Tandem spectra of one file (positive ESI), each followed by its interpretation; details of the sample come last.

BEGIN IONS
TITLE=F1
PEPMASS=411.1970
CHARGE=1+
159.066 5
231.160 6
253.140 56 C12H22NaO4+ (C7H10O4 lost)
329.196 13 C17H29O6+ (C2H3NaO2 lost)
351.177 100 C17H28NaO6+ (C2H4O2 lost)
411.198 90 C19H32NaO8+ (precursor)
END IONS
Ion C19H32NaO8+, likely [M+Na]+ of C19H32O8; structure open. Likely class: Glycerolipids. Another ion of the same compound would help confirm this. (p = 0.93). Eluted at 17.9 min.

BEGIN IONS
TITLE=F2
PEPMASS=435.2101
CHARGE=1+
98.984 6
115.075 14 C6H11O2+
146.982 21 C2H5NaO4P+
154.123 10
155.127 6
203.045 8
221.054 13 C6H15NaO5P+
321.143 100 C12H27NaO6P+ (C6H10O2 lost)
END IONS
Ion C18H37NaO8P+, likely [M+Na]+ of C18H37O8P; structure open. (p = 0.95). Eluted at 17.9 min.
Candidates for C18H37O8P [M+Na]+, with the chance of each: 0.11 bis(2-butoxyethyl) 2-(4-oxobutoxy)ethyl phosphate, CCCCOCCOP(=O)(OCCOCCCC)OCCOCCCC=O; 0.08 CCCCOCCOP(=O)(OCCOCCCC)OCCOC(=O)CCC (in silico); 0.03 CCCCOCCOP(=O)(OCCOCCCC)OCCOC(=O)C(C)C (in silico); 0.78 something else

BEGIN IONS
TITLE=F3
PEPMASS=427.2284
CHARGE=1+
237.146 11 C12H22NaO3+ (C8H14O5 lost)
269.172 37 C13H26NaO4+ (C7H10O4 lost)
313.201 17 C17H29O5+ (C3H7NaO3 lost)
367.209 92 C18H32NaO6+ (C2H4O2 lost)
427.229 100 C20H36NaO8+ (precursor)
END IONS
Ion C20H36NaO8+, likely [M+Na]+ of C20H36O8; structure open. (p = 0.99). Eluted at 18.3 min.

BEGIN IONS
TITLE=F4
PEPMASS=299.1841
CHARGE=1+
67.054 16 C5H7+
81.069 59 C6H9+
85.064 29 C5H9O+
95.085 77 C7H11+
137.132 17 C10H17+ (C6H10O5 lost)
147.116 53 C11H15+ (C5H12O5 lost)
165.127 44 C11H17O+ (C5H10O4 lost)
183.137 25 C11H19O2+ (C5H8O3 lost)
201.148 21 C11H21O3+ (C5H6O2 lost)
299.186 100 C16H27O5+ (precursor)
END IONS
Ion formula C16H27O5+; adduct and structure open. (p = 0.93). Eluted at 18.3 min.

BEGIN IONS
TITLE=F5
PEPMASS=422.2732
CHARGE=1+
147.117 5 C11H15+
159.065 100 C7H11O4+
197.153 10 C12H21O2+
299.184 31
313.200 66 C17H29O5+ (C3H11NO3 lost)
END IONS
Ion C20H40NO8+, likely [M+NH4]+ of C20H36O8; structure open. Another ion of the same compound would help confirm this. (p = 0.92). Eluted at 18.3 min.

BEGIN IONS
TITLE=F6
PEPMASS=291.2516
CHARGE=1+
57.070 10 C4H9+
71.085 20 C5H11+
85.101 27 C6H13+
89.059 100
107.070 12 C4H11O3+ (C12H24O lost)
130.086 6
133.085 24
151.096 32 C6H15O4+ (C10H20 lost)
END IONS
Ion C16H35O4+, likely [M+H]+ of C16H34O4; structure open. (p = 0.96). Eluted at 18.1 min.
Candidates for C16H34O4 [M+H]+, with the chance of each: 0.30 2-[2-(2-decoxyethoxy)ethoxy]ethanol, CCCCCCCCCCOCCOCCOCCO; 0.16 2-[2-[2-(8-methylnonoxy)ethoxy]ethoxy]ethanol, CC(C)CCCCCCCOCCOCCOCCO; 0.06 2-[2-[2-(7-methylnonoxy)ethoxy]ethoxy]ethanol, CCC(C)CCCCCCOCCOCCOCCO; 0.06 2-[2-[2-(3-methylnonoxy)ethoxy]ethoxy]ethanol, CCCCCCC(C)CCOCCOCCOCCO; 0.42 something else

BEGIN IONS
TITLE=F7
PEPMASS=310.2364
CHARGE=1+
95.085 4 C7H11+
114.091 17 C6H12NO+ (C12H20O2 lost)
126.091 10 C7H12NO+ (C11H20O2 lost)
140.107 21 C8H14NO+ (C10H18O2 lost)
152.107 10 C9H14NO+ (C9H18O2 lost)
250.216 100 C16H28NO+ (C2H4O2 lost)
310.236 6 C18H32NO3+ (precursor)
END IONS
Ion formula C18H32NO3+; adduct and structure open. (p = 0.99). Eluted at 18.3 min.

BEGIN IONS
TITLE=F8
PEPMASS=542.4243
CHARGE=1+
59.049 88 C3H7O+
99.081 5 C6H11O+
101.096 10 C6H13O+
115.075 9 C6H11O2+
117.091 100 C6H13O2+
175.133 27 C9H19O3+
208.167 7
233.175 12
309.182 5
396.292 5
END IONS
Ion C27H60NO9+, likely [M+NH4]+ of C27H56O9; structure open. Likely class: Organooxygen compounds. (p = 0.95). Eluted at 17.9 min.
Candidates for C27H56O9 [M+NH4]+, with the chance of each: 0.21 CCCOC(C)COC(C)COC(C)COC(C)COC(C)COC(C)COC(C)COC(C)CO; 0.15 CC(O)COC(C)COC(C)COC(C)COC(C)COC(C)COC(C)COC(C)COC(C)C (in silico); 0.64 something else

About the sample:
MS platform: LTQ Orbitrap Elite
Run type: blank
Dataset: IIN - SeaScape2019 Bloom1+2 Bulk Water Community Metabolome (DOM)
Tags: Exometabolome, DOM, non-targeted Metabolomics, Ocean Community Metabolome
